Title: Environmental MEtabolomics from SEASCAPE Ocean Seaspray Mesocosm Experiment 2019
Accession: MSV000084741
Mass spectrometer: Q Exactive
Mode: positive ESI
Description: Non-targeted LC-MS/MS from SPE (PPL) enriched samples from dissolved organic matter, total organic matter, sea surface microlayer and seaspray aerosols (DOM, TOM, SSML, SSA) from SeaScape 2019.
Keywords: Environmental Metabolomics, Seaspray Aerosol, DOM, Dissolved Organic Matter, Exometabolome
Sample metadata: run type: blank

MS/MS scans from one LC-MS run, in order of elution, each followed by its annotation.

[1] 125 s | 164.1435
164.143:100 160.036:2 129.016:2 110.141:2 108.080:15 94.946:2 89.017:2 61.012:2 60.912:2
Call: Ion C11H18N+, likely [M+H]+ of C11H17N; structure open. Confidence 0.94.
Fragment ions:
- m/z 108.080 C7H10N+ loss of C4H8
- m/z 164.143 C11H18N+ (precursor)

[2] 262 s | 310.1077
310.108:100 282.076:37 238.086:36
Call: The ion is C18H16NO4+. Confidence 0.98.
Possible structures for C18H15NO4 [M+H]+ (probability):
- ethyl 4-(1,3-dioxo-4H-isoquinolin-2-yl)benzoate, CCOC(=O)c1ccc(N2C(=O)Cc3ccccc3C2=O)cc1 8%
- ethyl 2-(4-hydroxyphenyl)-4-oxoquinoline-1-carboxylate, CCOC(=O)n1c(-c2ccc(O)cc2)cc(=O)c2ccccc21 3%
- ethyl N-(2-oxo-3-phenylchromen-7-yl)carbamate, CCOC(=O)Nc1ccc2cc(-c3ccccc3)c(=O)oc2c1 3%
- other 86%
Fragment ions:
- m/z 238.086 C15H12NO2+ loss of C3H4O2
- m/z 282.076 C16H12NO4+ loss of C2H4
- m/z 310.108 C18H16NO4+ (precursor)

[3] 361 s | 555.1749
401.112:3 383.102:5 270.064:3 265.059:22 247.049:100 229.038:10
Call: Not annotated.

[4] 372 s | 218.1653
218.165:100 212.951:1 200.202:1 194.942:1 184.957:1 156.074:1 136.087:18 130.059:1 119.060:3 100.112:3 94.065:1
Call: Ion C13H20N3+, likely [M+H]+ of C13H19N3; structure open. Confidence 0.91.
Possible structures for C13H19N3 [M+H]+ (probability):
- 2-cyclohexyl-1-phenylguanidine, NC(=NC1CCCCC1)Nc1ccccc1 35%
- other 65%
Fragment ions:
- m/z 94.065 C6H8N+
- m/z 100.112 C6H14N+
- m/z 119.060 C7H7N2+ loss of C6H13N
- m/z 136.087 C7H10N3+ loss of C6H10
- m/z 218.165 C13H20N3+ (precursor)

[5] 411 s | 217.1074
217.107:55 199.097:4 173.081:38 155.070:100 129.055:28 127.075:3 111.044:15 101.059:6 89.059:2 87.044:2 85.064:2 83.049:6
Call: The ion is C10H17O5+. Confidence 0.99.
Fragment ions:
- m/z 83.049 C5H7O+
- m/z 101.059 C5H9O2+
- m/z 111.044 C6H7O2+
- m/z 129.055 C6H9O3+ loss of C4H8O2
- m/z 155.070 C8H11O3+ loss of C2H6O2
- m/z 173.081 C8H13O4+ loss of C2H4O
- m/z 217.107 C10H17O5+ (precursor)

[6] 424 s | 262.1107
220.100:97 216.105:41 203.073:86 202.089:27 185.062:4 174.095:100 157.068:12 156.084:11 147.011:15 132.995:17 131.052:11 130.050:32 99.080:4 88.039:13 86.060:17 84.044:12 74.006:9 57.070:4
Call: Ion C11H20NO4S+, likely [M+H]+ of C11H19NO4S; structure open. Class: Carboxylic acids and derivatives. Confidence 1.00.
Possible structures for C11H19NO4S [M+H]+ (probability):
- CC(=O)NC(CSCC(=O)C(C)(C)C)C(=O)O 21%
- CC(=O)NC(CSCC(=O)CC(C)C)C(=O)O (in silico) 12%
- other 67%
Fragment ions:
- m/z 74.006 C2H4NS+
- m/z 84.044 C4H6NO+
- m/z 86.060 C4H8NO+
- m/z 88.039 C3H6NO2+
- m/z 99.080 C6H11O+
- m/z 130.050 C5H8NO3+
- m/z 132.995 C4H5O3S+
- m/z 147.011 C5H7O3S+
- m/z 156.084 C8H14NS+
- m/z 157.068 C8H13OS+
- m/z 174.095 C8H16NOS+ loss of C3H4O3
- m/z 202.089 C9H16NO2S+ loss of C2H4O2
- m/z 203.073 C9H15O3S+ loss of C2H5NO
- m/z 216.105 C10H18NO2S+ loss of CH2O2
- m/z 220.100 C9H18NO3S+ loss of C2H2O

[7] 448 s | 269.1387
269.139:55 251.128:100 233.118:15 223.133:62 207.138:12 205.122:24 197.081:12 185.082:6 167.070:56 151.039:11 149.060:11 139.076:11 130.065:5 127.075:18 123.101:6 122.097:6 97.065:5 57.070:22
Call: The ion is C14H21O5+. Confidence 1.00.
Fragment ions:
- m/z 57.070 C4H9+
- m/z 97.065 C6H9O+
- m/z 127.075 C7H11O2+
- m/z 139.076 C8H11O2+
- m/z 149.060 C9H9O2+
- m/z 151.039 C8H7O3+
- m/z 167.070 C9H11O3+
- m/z 185.082 C9H13O4+ loss of C5H8O
- m/z 197.081 C10H13O4+ loss of C4H8O
- m/z 205.122 C13H17O2+ loss of CH2O2 + H2O
- m/z 207.138 C13H19O2+ loss of CH2O3
- m/z 223.133 C13H19O3+ loss of CH2O2
- m/z 233.118 C14H17O3+ loss of 2 H2O
- m/z 251.128 C14H19O4+ loss of H2O
- m/z 269.139 C14H21O5+ (precursor)

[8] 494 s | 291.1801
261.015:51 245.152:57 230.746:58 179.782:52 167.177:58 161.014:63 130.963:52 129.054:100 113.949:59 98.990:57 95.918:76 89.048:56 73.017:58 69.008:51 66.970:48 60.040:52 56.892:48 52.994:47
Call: Unknown.
